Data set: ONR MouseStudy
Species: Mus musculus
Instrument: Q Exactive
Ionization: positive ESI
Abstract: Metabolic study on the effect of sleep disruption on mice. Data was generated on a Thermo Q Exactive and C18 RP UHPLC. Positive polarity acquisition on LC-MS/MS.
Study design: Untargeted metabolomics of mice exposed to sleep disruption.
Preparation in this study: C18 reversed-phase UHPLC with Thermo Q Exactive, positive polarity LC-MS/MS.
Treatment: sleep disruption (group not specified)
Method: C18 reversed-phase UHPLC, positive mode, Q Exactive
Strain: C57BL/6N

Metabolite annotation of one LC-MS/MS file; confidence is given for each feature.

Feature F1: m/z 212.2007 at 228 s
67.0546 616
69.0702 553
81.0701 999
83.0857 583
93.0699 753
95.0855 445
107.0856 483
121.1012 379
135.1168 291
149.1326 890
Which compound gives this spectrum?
Ion formula C13H26NO+; adduct and structure open.
Peak assignments: m/z 67.0546 C5H7+ (loss of C8H19NO); m/z 69.0702 C5H9+ (loss of C8H17NO); m/z 81.0701 C6H9+ (loss of C7H17NO); m/z 83.0857 C6H11+ (loss of C7H15NO); m/z 93.0699 C7H9+ (loss of C6H17NO); m/z 95.0855 C7H11+ (loss of C6H15NO); m/z 107.0856 C8H11+ (loss of C5H15NO); m/z 135.1168 C10H15+ (loss of C3H11NO); m/z 149.1326 C11H17+ (loss of C2H9NO)

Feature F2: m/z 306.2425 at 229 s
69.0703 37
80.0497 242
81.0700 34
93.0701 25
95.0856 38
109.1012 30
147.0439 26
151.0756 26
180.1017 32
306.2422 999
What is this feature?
Ion formula C19H32NO2+; adduct and structure open.
Peak assignments: m/z 69.0703 C5H9+; m/z 80.0497 C5H6N+; m/z 81.0700 C6H9+; m/z 93.0701 C7H9+; m/z 95.0856 C7H11+; m/z 109.1012 C8H13+ (loss of C11H19NO2); m/z 147.0439 C9H7O2+ (loss of C10H25N); m/z 151.0756 C9H11O2+ (loss of C10H21N); m/z 180.1017 C10H14NO2+ (loss of C9H18); m/z 306.2422 C19H32NO2+ (precursor)

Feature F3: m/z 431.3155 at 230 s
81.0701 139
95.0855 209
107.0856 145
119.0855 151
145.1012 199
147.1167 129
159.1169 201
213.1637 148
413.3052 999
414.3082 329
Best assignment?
[M+H-2H2O]+ of C27H46O6: CC(CCCC(CO)C(=O)O)C1CCC2C3C(O)CC4CC(O)CCC4(C)C3CC(O)C12C, or an isomer much like it. Class: Steroids and steroid derivatives.
Chance of each structure for C27H46O6 [M+H-2H2O]+: 0.32 CC(CCCC(CO)C(=O)O)C1CCC2C3C(O)CC4CC(O)CCC4(C)C3CC(O)C12C; 0.07 CC(CCC(O)C(C)C(=O)O)C1CCC2C3C(O)CC4CC(O)CCC4(C)C3CC(O)C12C; 0.04 CC(CC(O)CC(C)C1CCC2C3C(O)CC4CC(O)CCC4(C)C3CC(O)C12C)C(=O)O; 0.57 something else
Peak assignments: m/z 81.0701 C6H9+; m/z 95.0855 C7H11+; m/z 107.0856 C8H11+; m/z 119.0855 C9H11+; m/z 145.1012 C11H13+; m/z 147.1167 C11H15+; m/z 159.1169 C12H15+; m/z 213.1637 C16H21+; m/z 413.3052 C27H41O3+ (loss of H2O)

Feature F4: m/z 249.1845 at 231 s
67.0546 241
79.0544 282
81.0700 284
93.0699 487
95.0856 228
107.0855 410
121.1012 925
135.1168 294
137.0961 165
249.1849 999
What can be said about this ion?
Ion formula C16H25O2+; adduct and structure open.
Peak assignments: m/z 67.0546 C5H7+ (loss of C11H18O2); m/z 79.0544 C6H7+ (loss of C10H18O2); m/z 81.0700 C6H9+ (loss of C10H16O2); m/z 93.0699 C7H9+ (loss of C9H16O2); m/z 95.0856 C7H11+ (loss of C9H14O2); m/z 107.0855 C8H11+ (loss of C8H14O2); m/z 135.1168 C10H15+ (loss of C6H10O2); m/z 137.0961 C9H13O+ (loss of C7H12O); m/z 249.1849 C16H25O2+ (precursor)

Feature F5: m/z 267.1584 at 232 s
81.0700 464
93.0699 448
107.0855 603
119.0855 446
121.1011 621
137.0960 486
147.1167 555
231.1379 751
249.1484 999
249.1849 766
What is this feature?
Ion formula C15H23O4+; adduct and structure open.
Peak assignments: m/z 81.0700 C6H9+ (loss of C9H14O4); m/z 93.0699 C7H9+ (loss of C8H14O4); m/z 107.0855 C8H11+ (loss of C7H12O4); m/z 119.0855 C9H11+ (loss of C6H12O4); m/z 137.0960 C9H13O+ (loss of C6H10O3); m/z 147.1167 C11H15+ (loss of C4H8O4); m/z 231.1379 C15H19O2+ (loss of 2 H2O); m/z 249.1484 C15H21O3+ (loss of H2O)

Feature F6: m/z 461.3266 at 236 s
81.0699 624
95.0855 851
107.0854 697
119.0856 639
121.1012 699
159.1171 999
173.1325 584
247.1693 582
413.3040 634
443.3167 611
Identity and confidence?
Ion formula C28H45O5+; adduct and structure open.
Peak assignments: m/z 81.0699 C6H9+; m/z 95.0855 C7H11+; m/z 107.0854 C8H11+; m/z 119.0856 C9H11+; m/z 159.1171 C12H15+; m/z 173.1325 C13H17+; m/z 247.1693 C16H23O2+; m/z 413.3040 C27H41O3+ (loss of CH4O2); m/z 443.3167 C28H43O4+ (loss of H2O)

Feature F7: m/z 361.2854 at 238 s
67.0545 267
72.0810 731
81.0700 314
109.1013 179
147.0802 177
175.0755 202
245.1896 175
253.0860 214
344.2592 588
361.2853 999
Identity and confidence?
Ion formula C22H37N2O2+; adduct and structure open.
Peak assignments: m/z 67.0545 C5H7+; m/z 72.0810 C4H10N+; m/z 81.0700 C6H9+; m/z 109.1013 C8H13+; m/z 147.0802 C10H11O+; m/z 175.0755 C11H11O2+ (loss of C11H26N2); m/z 245.1896 C17H25O+ (loss of C5H12N2O); m/z 344.2592 C22H34NO2+ (loss of NH3); m/z 361.2853 C22H37N2O2+ (precursor)

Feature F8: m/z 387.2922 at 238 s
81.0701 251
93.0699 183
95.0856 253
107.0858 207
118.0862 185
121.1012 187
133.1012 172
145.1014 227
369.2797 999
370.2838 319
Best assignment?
Ion formula C25H39O3+; adduct and structure open. Class: Steroids and steroid derivatives.
Chance of each structure for C25H42O5 [M+H-2H2O]+: 0.10 CC(CC(C)C1CCC2C3C(O)CC4CC(O)CCC4(C)C3CC(O)C12C)C(=O)O; 0.04 CC(CCC(=O)O)C1CCC2C3C(O)CC4CC(O)CCC4(C)C3(C)CC(O)C12C; 0.86 something else
Peak assignments: m/z 81.0701 C6H9+; m/z 93.0699 C7H9+; m/z 95.0856 C7H11+; m/z 107.0858 C8H11+; m/z 145.1014 C11H13+; m/z 369.2797 C25H37O2+ (loss of H2O)
